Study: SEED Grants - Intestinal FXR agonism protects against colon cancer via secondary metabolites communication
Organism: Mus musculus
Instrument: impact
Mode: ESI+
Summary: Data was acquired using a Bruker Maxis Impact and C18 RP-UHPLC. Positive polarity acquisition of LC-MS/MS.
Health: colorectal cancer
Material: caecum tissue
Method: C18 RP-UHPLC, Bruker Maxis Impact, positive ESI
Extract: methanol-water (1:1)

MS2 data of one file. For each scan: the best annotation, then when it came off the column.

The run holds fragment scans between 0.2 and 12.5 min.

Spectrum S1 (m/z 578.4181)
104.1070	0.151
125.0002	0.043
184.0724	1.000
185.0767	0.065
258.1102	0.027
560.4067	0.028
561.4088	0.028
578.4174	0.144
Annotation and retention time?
Main product ions: 184.0724 C5H15NO4P+, 125.0002 C2H6O4P+, 104.1070 C5H14NO+. lysophosphatidylcholine; LPC 22:1; C30H60NO7P; [M+H]+. Elutes at 481 s.

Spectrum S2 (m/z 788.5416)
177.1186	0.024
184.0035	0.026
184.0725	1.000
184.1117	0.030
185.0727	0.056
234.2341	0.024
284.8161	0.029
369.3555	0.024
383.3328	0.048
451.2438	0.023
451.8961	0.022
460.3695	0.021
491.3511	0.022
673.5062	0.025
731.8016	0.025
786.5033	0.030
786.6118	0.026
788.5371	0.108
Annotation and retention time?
Composition C42H79NO10P+; not identified further. Likely class: Glycerophospholipids. Elutes at 577 s.

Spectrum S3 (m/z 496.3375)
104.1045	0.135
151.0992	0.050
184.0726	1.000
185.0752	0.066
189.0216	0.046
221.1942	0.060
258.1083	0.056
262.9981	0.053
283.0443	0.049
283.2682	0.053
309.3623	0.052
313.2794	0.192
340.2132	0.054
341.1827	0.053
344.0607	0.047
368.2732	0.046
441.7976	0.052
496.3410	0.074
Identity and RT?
Assigned ions: 258.1083 C8H21NO6P+, 184.0726 C5H15NO4P+. Composition C24H51NO7P+; not identified further. Likely class: Glycerophospholipids. Elutes at 459 s.

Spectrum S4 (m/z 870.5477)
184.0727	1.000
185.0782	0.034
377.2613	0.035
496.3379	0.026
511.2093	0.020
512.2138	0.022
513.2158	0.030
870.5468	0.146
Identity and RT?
Composition C46H81NO12P+; not identified further. Elutes at 450 s.

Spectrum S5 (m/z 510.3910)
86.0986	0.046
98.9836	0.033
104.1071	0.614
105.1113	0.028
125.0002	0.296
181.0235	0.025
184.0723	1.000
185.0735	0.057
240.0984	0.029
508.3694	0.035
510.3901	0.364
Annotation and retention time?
Fragment formulas: 184.0723 C5H15NO4P+, 125.0002 C2H6O4P+, 104.1071 C5H14NO+. [M+H]+ of LPC O-18:0, C26H56NO6P; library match, given at the level the spectrum supports. Compound class: ether lysophosphatidylcholine. Elutes at 447 s.

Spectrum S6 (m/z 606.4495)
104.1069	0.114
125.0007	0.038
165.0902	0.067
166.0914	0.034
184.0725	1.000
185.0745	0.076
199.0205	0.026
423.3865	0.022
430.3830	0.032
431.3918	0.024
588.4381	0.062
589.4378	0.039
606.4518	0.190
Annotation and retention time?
[M+H]+ of LPC 24:1, C32H64NO7P (rule-based lipid annotation). Elutes at 538 s.

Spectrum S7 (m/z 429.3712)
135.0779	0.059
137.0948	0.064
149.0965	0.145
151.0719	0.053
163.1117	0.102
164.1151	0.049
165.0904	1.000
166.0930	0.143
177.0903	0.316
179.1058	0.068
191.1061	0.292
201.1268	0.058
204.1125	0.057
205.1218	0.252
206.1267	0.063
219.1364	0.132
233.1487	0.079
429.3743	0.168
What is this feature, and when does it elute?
Peaks explained: 219.1364 C14H19O2+, 205.1218 C13H17O2+, 191.1061 C12H15O2+, 177.0903 C11H13O2+, 165.0904 C10H13O2+, 149.0965 C10H13O+. Composition C29H49O2+; not identified further. Likely class: Prenol lipids. Elutes at 584 s.
Candidates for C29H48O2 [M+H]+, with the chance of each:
Cc1c(C)c2c(c(C)c1O)CCC(C)(C=CCC(C)CCCC(C)CCCC(C)C)O2: 26%
none of these: 74%

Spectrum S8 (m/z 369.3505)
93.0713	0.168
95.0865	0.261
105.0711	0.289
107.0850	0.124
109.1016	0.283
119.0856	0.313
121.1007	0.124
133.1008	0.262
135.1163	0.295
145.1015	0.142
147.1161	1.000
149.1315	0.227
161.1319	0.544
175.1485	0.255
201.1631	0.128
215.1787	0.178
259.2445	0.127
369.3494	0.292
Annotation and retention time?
Composition C27H45+; not identified further. Elutes at 617 s.

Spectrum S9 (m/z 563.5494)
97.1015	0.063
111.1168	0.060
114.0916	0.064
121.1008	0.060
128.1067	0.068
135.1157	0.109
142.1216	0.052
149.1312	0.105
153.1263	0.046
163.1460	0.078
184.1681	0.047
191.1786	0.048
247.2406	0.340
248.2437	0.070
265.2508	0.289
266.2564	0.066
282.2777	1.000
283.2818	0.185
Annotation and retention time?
Peaks explained: 282.2777 C18H36NO+, 265.2508 C18H33O+, 247.2406 C18H31+, 135.1157 C10H15+. Composition C36H71N2O2+; not identified further. Elutes at 473 s.

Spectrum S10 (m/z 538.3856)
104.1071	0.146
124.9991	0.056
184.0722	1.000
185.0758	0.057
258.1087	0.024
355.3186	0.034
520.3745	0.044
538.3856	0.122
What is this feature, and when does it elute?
LPC 19:0, C27H56NO7P, [M+H]+; lysophosphatidylcholine by its class-specific fragments. Elutes at 453 s.

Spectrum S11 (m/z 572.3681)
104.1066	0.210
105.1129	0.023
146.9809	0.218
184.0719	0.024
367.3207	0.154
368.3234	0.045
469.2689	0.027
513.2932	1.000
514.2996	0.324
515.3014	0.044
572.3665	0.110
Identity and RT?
Fragment formulas: 513.2932 C25H47NaO7P+, 146.9809 C2H5NaO4P+, 104.1066 C5H14NO+. Likely formula C28H56NO7P ([M+Na]+, ion C28H56NNaO7P+). Likely class: Glycerophospholipids. Elutes at 439 s.
